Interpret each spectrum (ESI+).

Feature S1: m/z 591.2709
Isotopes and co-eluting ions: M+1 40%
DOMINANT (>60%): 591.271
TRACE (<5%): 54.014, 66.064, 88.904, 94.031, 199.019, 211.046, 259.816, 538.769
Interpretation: Not annotated. Observed at 10.0 min. Energy setting: 60.

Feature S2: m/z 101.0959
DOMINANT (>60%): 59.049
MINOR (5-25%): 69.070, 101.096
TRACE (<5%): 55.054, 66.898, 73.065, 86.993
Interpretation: Ion formula C6H13O+; adduct and structure open. Class: Organooxygen compounds. Observed at 10.0 min. Energy setting: 60.
Annotated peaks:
  59.049 = C3H7O+
  69.070 = C5H9+
  101.096 = C6H13O+ precursor

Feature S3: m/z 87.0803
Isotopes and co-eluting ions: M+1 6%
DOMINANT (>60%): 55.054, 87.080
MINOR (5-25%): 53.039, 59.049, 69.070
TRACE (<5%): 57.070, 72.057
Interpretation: Ion C5H11O+, likely [M+H]+ of C5H10O; structure open. Observed at 10.1 min. Energy setting: 60.
Annotated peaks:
  53.039 = C4H5+
  55.054 = C4H7+
  59.049 = C3H7O+
  69.070 = C5H9+
  87.080 = C5H11O+ precursor
Structure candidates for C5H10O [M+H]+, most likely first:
  Pentanal, CCCCC=O (6%)
  2-Pentanone, CCCC(C)=O (5%)
  Isovaleraldehyde, CC(C)CC=O (5%)
  something else (84%)

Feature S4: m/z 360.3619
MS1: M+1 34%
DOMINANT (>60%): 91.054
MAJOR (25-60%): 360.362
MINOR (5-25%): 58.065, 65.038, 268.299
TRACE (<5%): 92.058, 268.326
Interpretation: [M]+ of C25H46N: Cetalkonium, CCCCCCCCCCCCCCCC[N+](C)(C)Cc1ccccc1, or an isomer much like it. Class: Benzene and substituted derivatives. Observed at 10.1 min. Energy setting: 60.
Annotated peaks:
  58.065 = C3H8N+
  65.038 = C5H5+
  91.054 = C7H7+
  268.299 = C18H38N+
  360.362 = C25H46N+ precursor
Structure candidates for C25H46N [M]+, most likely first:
  Cetalkonium, CCCCCCCCCCCCCCCC[N+](C)(C)Cc1ccccc1 (97%)
  something else (3%)

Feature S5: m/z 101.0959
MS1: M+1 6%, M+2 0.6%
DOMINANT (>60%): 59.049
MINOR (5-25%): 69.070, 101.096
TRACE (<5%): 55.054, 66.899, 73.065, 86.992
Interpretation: Ion formula C6H13O+; adduct and structure open. Observed at 10.2 min. Energy setting: 60.
Annotated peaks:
  59.049 = C3H7O+
  69.070 = C5H9+
  101.096 = C6H13O+ precursor

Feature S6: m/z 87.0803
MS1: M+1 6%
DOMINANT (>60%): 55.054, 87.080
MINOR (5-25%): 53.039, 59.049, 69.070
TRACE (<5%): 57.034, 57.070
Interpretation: Ion C5H11O+, likely [M+H]+ of C5H10O; structure open. Observed at 10.2 min. Energy setting: 60.
Annotated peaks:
  53.039 = C4H5+
  55.054 = C4H7+
  59.049 = C3H7O+
  69.070 = C5H9+
  87.080 = C5H11O+ precursor
Structure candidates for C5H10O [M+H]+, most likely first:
  Pentanal, CCCCC=O (6%)
  2-Pentanone, CCCC(C)=O (5%)
  Isovaleraldehyde, CC(C)CC=O (5%)
  something else (84%)

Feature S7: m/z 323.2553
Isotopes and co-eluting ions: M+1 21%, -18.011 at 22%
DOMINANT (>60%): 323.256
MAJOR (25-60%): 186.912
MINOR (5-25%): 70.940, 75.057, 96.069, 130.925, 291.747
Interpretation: No annotation. Observed at 10.2 min. Energy setting: 60.

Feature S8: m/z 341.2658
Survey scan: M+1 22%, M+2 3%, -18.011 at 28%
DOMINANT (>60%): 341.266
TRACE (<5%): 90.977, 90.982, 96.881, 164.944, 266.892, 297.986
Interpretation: Unassigned. Observed at 10.3 min. Energy setting: 60.

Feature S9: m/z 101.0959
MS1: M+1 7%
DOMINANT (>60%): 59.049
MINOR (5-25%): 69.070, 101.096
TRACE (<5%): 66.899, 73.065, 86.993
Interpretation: Ion formula C6H13O+; adduct and structure open. Observed at 10.3 min. Energy setting: 60.
Annotated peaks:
  59.049 = C3H7O+
  69.070 = C5H9+
  101.096 = C6H13O+ precursor

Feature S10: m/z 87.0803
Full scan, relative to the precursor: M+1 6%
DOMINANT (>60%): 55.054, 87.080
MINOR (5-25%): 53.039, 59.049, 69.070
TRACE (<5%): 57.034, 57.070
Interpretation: Ion formula C5H11O+; adduct and structure open. Observed at 10.3 min. Energy setting: 60.
Annotated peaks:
  53.039 = C4H5+
  55.054 = C4H7+
  59.049 = C3H7O+
  69.070 = C5H9+
  87.080 = C5H11O+ precursor

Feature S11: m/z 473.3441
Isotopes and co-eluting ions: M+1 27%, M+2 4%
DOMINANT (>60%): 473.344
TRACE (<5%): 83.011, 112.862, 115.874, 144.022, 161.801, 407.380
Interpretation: Unassigned. Observed at 10.4 min. Energy setting: 60.

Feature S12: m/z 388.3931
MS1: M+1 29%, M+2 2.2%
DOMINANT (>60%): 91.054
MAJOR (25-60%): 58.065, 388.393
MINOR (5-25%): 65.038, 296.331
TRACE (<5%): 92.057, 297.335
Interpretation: Ion formula C27H50N+; adduct and structure open. Observed at 10.4 min. Energy setting: 60.
Annotated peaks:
  58.065 = C3H8N+
  65.038 = C5H5+
  91.054 = C7H7+
  296.331 = C20H42N+
  388.393 = C27H50N+ precursor

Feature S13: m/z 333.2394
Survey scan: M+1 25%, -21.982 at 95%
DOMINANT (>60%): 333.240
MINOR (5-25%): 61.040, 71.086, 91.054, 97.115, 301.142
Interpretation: No confident match or formula. Observed at 10.4 min. Energy setting: 60.

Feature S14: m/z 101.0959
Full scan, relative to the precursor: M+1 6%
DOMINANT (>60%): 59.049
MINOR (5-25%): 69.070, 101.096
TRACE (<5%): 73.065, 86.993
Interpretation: Ion formula C6H13O+; adduct and structure open. Observed at 10.5 min. Energy setting: 60.
Annotated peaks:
  59.049 = C3H7O+
  69.070 = C5H9+
  101.096 = C6H13O+ precursor

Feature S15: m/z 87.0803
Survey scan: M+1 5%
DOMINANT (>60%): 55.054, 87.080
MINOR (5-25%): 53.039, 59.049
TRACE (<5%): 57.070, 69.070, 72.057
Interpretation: Ion formula C5H11O+; adduct and structure open. Observed at 10.5 min. Energy setting: 60.
Annotated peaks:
  53.039 = C4H5+
  55.054 = C4H7+
  59.049 = C3H7O+
  87.080 = C5H11O+ precursor

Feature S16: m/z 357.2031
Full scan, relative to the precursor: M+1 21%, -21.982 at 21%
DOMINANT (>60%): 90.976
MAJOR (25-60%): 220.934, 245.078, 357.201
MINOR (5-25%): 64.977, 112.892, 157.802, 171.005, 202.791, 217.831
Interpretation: Unassigned. Observed at 10.5 min. Energy setting: 60.

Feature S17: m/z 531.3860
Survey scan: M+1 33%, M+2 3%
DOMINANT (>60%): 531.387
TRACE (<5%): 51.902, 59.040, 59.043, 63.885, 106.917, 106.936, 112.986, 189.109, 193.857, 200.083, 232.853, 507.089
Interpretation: Unknown. Observed at 10.6 min. Energy setting: 60.

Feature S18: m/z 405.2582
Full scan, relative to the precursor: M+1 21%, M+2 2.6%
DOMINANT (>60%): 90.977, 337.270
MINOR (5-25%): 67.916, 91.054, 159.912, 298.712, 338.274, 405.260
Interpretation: Not annotated. Observed at 10.6 min. Energy setting: 60.

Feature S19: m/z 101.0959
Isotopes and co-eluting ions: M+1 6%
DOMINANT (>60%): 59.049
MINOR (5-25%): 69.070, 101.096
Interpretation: Ion formula C6H13O+; adduct and structure open. Observed at 10.6 min. Energy setting: 60.
Annotated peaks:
  59.049 = C3H7O+
  69.070 = C5H9+
  101.096 = C6H13O+ precursor

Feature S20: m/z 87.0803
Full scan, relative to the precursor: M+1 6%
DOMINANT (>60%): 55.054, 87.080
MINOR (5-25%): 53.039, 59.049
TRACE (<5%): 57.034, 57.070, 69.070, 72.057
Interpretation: Ion formula C5H11O+; adduct and structure open. Observed at 10.6 min. Energy setting: 60.
Annotated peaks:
  53.039 = C4H5+
  55.054 = C4H7+
  59.049 = C3H7O+
  87.080 = C5H11O+ precursor

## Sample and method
Instrument: Thermo Q Exactive Orbitrap
Run details: material: cytokinins mix; run type: standard; method: positive mode; chromatography: Reversed phase; ACQUITY UPLC BEH C18 (100 x 2.1mm,1.7um)
Dataset: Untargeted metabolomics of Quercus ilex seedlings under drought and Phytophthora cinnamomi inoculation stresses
